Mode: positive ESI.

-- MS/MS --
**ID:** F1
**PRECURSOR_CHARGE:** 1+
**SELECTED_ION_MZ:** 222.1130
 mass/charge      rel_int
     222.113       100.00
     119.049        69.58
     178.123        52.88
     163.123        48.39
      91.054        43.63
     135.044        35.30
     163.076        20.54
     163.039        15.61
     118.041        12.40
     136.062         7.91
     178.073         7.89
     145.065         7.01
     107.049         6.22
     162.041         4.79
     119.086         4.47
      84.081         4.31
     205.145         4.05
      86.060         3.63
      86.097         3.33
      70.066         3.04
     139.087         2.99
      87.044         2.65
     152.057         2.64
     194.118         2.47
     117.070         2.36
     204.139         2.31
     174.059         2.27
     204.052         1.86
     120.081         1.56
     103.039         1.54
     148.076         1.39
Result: Ion formula C12H16NO3+; adduct and structure open. Confidence 1.00. RT = 461 s.
Peak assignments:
222.113 = C12H16NO3+ (precursor)
178.123 = C11H16NO+ loss of CO2
163.076 = C10H11O2+ loss of C2H5NO
163.039 = C9H7O3+ loss of C3H9N
145.065 = C10H9O+ loss of C2H7NO2
135.044 = C8H7O2+ loss of C4H9NO
119.086 = C9H11+
119.049 = C8H7O+
118.041 = C8H6O+•
107.049 = C7H7O+
91.054 = C7H7+
86.097 = C5H12N+
86.060 = C4H8NO+
84.081 = C5H10N+
70.066 = C4H8N+

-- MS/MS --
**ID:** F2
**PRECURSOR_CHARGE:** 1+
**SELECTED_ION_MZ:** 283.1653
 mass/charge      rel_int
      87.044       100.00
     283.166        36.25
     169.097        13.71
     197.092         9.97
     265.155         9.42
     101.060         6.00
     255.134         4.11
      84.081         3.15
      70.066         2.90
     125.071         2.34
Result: Best ion formula, uncertain: C14H23N2O4+. Confidence 0.70. RT = 463 s.
Peak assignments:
283.166 = C14H23N2O4+ (precursor)
265.155 = C14H21N2O3+ loss of H2O
255.134 = C12H19N2O4+ loss of C2H4
197.092 = C9H13N2O3+ loss of C5H10O
169.097 = C8H13N2O2+
101.060 = C5H9O2+
87.044 = C4H7O2+

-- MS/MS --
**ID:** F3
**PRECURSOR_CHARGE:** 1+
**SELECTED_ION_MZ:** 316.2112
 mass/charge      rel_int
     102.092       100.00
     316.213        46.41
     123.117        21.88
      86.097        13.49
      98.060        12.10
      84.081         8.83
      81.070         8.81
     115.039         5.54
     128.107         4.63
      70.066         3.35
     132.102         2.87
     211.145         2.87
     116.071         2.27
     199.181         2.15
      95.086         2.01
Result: Ion C16H30NO5+, likely [M+H]+ of C16H29NO5; structure open. Class: Fatty Acyls. Confidence 0.95. RT = 463 s.
Structure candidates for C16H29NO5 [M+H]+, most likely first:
0.10 COC(=O)CCC(=O)OCCN1C(C)(C)CC(O)CC1(C)C
0.04 CC1(C)CC(OC(=O)CCCC(=O)O)CC(C)(C)N1CCO (in silico)
0.04 COC(=O)CCC(=O)OC1CC(C)(C)N(CCO)C(C)(C)C1 (in silico)
0.82 something else
Peak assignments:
316.213 = C16H30NO5+ (precursor)
128.107 = C7H14NO+
123.117 = C9H15+
115.039 = C5H7O3+
102.092 = C5H12NO+
98.060 = C5H8NO+
86.097 = C5H12N+
84.081 = C5H10N+
81.070 = C6H9+

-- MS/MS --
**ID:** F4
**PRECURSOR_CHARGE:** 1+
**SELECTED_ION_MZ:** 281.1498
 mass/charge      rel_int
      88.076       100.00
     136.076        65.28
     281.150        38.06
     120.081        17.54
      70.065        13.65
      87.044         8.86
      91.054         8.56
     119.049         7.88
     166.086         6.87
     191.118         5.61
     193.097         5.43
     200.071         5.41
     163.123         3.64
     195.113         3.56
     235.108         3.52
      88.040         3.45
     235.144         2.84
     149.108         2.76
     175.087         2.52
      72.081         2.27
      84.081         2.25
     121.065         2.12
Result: Ion C14H21N2O4+, likely [M+H]+ of C14H20N2O4; structure open. Class: Carboxylic acids and derivatives. Confidence 0.94. RT = 464 s.
Structure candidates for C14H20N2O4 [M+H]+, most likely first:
0.13 CNC(C(=O)NC(Cc1ccccc1)C(=O)O)C(C)O (in silico)
0.87 something else
Peak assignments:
281.150 = C14H21N2O4+ (precursor)
200.071 = C12H10NO2+ loss of C2H11NO2
193.097 = C10H13N2O2+ loss of C4H8O2
191.118 = C11H15N2O+ loss of C3H6O3
166.086 = C9H12NO2+
136.076 = C8H10NO+
120.081 = C8H10N+
119.049 = C8H7O+
91.054 = C7H7+
88.076 = C4H10NO+
87.044 = C4H7O2+
70.065 = C4H8N+

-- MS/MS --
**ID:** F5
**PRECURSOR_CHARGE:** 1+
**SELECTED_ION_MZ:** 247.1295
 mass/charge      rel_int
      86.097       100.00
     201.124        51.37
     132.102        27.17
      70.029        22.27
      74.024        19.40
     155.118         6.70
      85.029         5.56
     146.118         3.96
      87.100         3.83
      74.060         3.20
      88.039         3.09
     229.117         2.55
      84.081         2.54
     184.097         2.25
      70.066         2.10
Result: Ion formula C10H19N2O5+; adduct and structure open. Confidence 1.00. RT = 467 s.
Peak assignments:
201.124 = C9H17N2O3+ loss of CH2O2
155.118 = C8H15N2O+ loss of C2H4O4
132.102 = C6H14NO2+
86.097 = C5H12N+
85.029 = C4H5O2+
74.024 = C2H4NO2+
70.029 = C3H4NO+

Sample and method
Sample origin: Penicillium
Instrument: Q Exactive
Study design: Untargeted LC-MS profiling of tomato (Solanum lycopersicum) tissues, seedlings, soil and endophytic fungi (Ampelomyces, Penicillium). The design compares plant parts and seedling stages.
Extract: methanol-water (1:1)
Time: 24 h
Method: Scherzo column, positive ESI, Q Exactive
Material: fungal Mycelia
Dataset: Tomato Endophyte Positive Mode
